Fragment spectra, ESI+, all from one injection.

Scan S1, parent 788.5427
603.533|100 (C39H71O4+ loss of C3H8NO6P)
647.504|16
730.538|7 (C40H77NO8P+ loss of C2H2O2)
788.540|45 (C42H79NO10P+ (precursor))
Assignment: [M+H]+ of PS 36:2, C42H78NO10P (rule-based lipid annotation). Retention 5.9 min.

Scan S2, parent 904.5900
341.305|5 (C21H41O3+)
627.532|100 (C41H71O4+)
887.559|15 (C47H84O13P+ loss of NH3)
904.591|25 (C47H87NO13P+ (precursor))
Assignment: C47H87NO13P+; most likely C47H83O13P as [M+NH4]+. No structure assigned. Likely class: Glycerophospholipids. Retention 5.9 min.

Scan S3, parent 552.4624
189.164|2
281.210|13 (C17H29O3+)
311.258|100 (C19H35O3+)
337.273|3
517.424|21 (C33H57O4+ loss of H2O + NH3)
535.434|6 (C33H59O5+ loss of NH3)
552.462|28 (C33H62NO5+ (precursor))
Assignment: Lipid: DG 14:2_16:1 (C33H58O5, [M+NH4]+). Retention 6.1 min.

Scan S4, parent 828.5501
623.497|1
645.484|12
769.476|13 (C43H71NaO8P+ loss of C3H9N)
828.552|100 (C46H80NNaO8P+ (precursor))
Assignment: C46H80NNaO8P+; most likely C46H80NO8P as [M+Na]+. No structure assigned. Likely class: Glycerophospholipids. Retention 6.1 min.

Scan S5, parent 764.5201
337.273|2
339.289|13 (C21H39O3+)
623.502|100
764.521|51 (C43H75NO8P+ (precursor))
Assignment: Fragments are those of a phosphatidylethanolamine. Mass fits PE 38:6, C43H74NO8P, as [M+H]+. Retention 6.1 min.

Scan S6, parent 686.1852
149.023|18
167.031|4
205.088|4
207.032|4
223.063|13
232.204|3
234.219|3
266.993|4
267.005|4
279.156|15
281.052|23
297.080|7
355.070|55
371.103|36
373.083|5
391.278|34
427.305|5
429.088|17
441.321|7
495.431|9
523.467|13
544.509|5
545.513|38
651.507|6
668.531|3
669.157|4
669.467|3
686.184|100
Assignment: No annotation. Retention 6.2 min.

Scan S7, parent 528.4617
183.174|3
237.221|2
257.211|62 (C15H29O3+)
311.258|76 (C19H35O3+)
493.425|100 (C31H57O4+ loss of H2O + NH3)
511.435|12 (C31H59O5+ loss of NH3)
528.462|32 (C31H62NO5+ (precursor))
Assignment: Level 3: DG 12:0_16:1 | C31H58O5 | [M+NH4]+. Retention 6.2 min.

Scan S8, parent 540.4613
241.179|12 (C14H25O3+)
269.212|9 (C16H29O3+)
311.258|65 (C19H35O3+)
339.289|100 (C21H39O3+)
505.424|44 (C32H57O4+ loss of H2O + NH3)
523.415|2
523.439|3
523.513|2
540.461|46 (C32H62NO5+ (precursor))
Assignment: Level 3: DG 29:2 | C32H58O5 | [M+NH4]+. Retention 6.2 min.

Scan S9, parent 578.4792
281.211|11 (C17H29O3+)
283.226|5 (C17H31O3+)
335.258|12 (C21H35O3+)
337.274|100 (C21H37O3+)
339.289|2
543.441|26 (C35H59O4+ loss of H2O + NH3)
561.451|23 (C35H61O5+ loss of NH3)
578.476|70 (C35H64NO5+ (precursor))
Assignment: diacylglycerol; DG 32:4; C35H60O5; [M+NH4]+. Sum composition; the individual chains are not resolved. Retention 6.2 min.

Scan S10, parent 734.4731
86.098|2
125.001|5 (C2H6O4P+)
184.074|100 (C5H15NO4P+)
185.077|49
186.078|25
732.220|7
Assignment: Precursor ion composition C41H69NO8P+; no structure assigned. Retention 6.3 min.

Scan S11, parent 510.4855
196.206|5 (C13H26N+)
208.206|65 (C14H26N+)
226.215|9
462.466|3
474.466|7 (C32H60NO+ loss of 2 H2O)
492.477|100 (C32H62NO2+ loss of H2O)
510.488|18 (C32H64NO3+ (precursor))
Assignment: C32H64NO3+; most likely C32H63NO3 as [M+H]+. No structure assigned. Likely class: Sphingolipids. Retention 6.3 min.

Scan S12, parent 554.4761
135.116|2
237.221|2
257.211|8 (C15H29O3+)
283.227|61 (C17H31O3+)
311.259|92 (C19H35O3+)
337.275|9 (C21H37O3+)
519.441|100 (C33H59O4+ loss of H2O + NH3)
537.452|13 (C33H61O5+ loss of NH3)
554.478|37 (C33H64NO5+ (precursor))
Assignment: DG 14:1_16:1, C33H60O5, [M+NH4]+; diacylglycerol by its class-specific fragments. Retention 6.4 min.

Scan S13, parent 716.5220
135.117|2
237.222|5 (C16H29O+)
265.253|6 (C18H33O+)
280.264|4 (C18H34NO+)
308.296|3
311.259|4
339.290|4
573.675|5
575.503|100 (C37H67O4+ loss of C2H8NO4P)
576.510|7 (C33H71NO4P+ loss of C6H4O4)
576.889|9
577.083|12
577.256|11
577.437|7
577.642|4
714.243|2
716.522|28 (C39H75NO8P+ (precursor))
Assignment: Level 3: PE 34:2 | C39H74NO8P | [M+H]+. Only the total of carbons and double bonds is known. Retention 6.4 min.

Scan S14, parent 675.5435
208.206|4
222.222|3
350.339|3
516.514|35 (C35H66NO+ loss of C2H10NO5P)
534.522|100 (C35H68NO2+ loss of C2H8NO4P)
614.488|4
657.535|15 (C37H74N2O5P+ loss of H2O)
658.471|12
675.542|80 (C37H76N2O6P+ (precursor))
Assignment: Lipid PE-Cer 35:1;O2 (C37H75N2O6P, [M+H]+); chains and positions are not fixed. Retention 6.4 min.

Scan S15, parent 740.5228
313.273|10 (C19H37O3+)
599.504|100 (C39H67O4+ loss of C2H8NO4P)
740.524|75 (C41H75NO8P+ (precursor))
Assignment: The ion is C41H75NO8P+. Likely class: Glycerophospholipids. Retention 6.5 min.

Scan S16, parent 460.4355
117.055|5 (C5H9O3+)
425.399|100 (C27H53O3+ loss of H2O + NH3)
443.410|15 (C27H55O4+ loss of NH3)
460.436|19 (C27H58NO4+ (precursor))
Assignment: Best ion formula, uncertain: C27H58NO4+. Likely class: Glycerolipids. Retention 6.6 min.

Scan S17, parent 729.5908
125.000|2
184.073|65 (C5H15NO4P+)
711.580|15 (C41H80N2O5P+ loss of H2O)
727.266|2
729.590|100 (C41H82N2O6P+ (precursor))
Assignment: Level 3: SM 36:2;O2 | C41H81N2O6P | [M+H]+. Retention 6.6 min.

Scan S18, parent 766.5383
339.290|12 (C21H39O3+)
625.518|100 (C41H69O4+ loss of C2H8NO4P)
766.538|58 (C43H77NO8P+ (precursor))
Assignment: The ion is C43H77NO8P+. Likely class: Glycerophospholipids. Retention 6.6 min.

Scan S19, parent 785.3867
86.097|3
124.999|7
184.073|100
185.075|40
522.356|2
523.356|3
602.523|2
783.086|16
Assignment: No confident match or formula. Retention 6.6 min.

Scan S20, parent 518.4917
206.190|100 (C14H24N+)
207.174|3
224.202|3
312.328|4 (C20H42NO+)
488.485|3
500.483|66 (C34H62NO+ loss of H2O)
518.493|54 (C34H64NO2+ (precursor))
Assignment: The ion is C34H64NO2+. Likely class: Fatty Acyls. Retention 6.6 min.

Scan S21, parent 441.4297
387.404|2
405.402|3
405.418|6
423.420|100 (C28H55O2+ loss of H2O)
424.427|14
441.431|39 (C28H57O3+ (precursor))
Assignment: C28H57O3+; most likely C28H56O3 as [M+H]+. No structure assigned. Likely class: Fatty Acyls. Retention 6.7 min.

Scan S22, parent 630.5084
187.149|2
201.163|6 (C15H21+)
267.209|9 (C20H27+)
285.222|12 (C20H29O+)
311.259|88 (C19H35O3+)
359.259|18 (C23H35O3+)
595.474|18 (C39H63O4+ loss of H2O + NH3)
613.481|34 (C39H65O5+ loss of NH3)
630.509|100
Assignment: diacylglycerol; DG 16:1_20:5; C39H64O5; [M+NH4]+. Retention 6.7 min.

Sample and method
Study design: Aedes albopictus were reared under short-day (diapause-inducing) or long-day (diapause-averting) photoperiod. Eggs were snap-frozen 11 days after oviposition. The study compares metabolomic and lipidomic profiles of diapausing and non-diapausing eggs.
Method: QTOF positive mode
Run type: pooled QC
Dataset: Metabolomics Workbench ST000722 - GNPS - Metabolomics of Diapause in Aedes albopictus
Keywords: Metabolomics Workbench, ST000722, MS analysis
Accession: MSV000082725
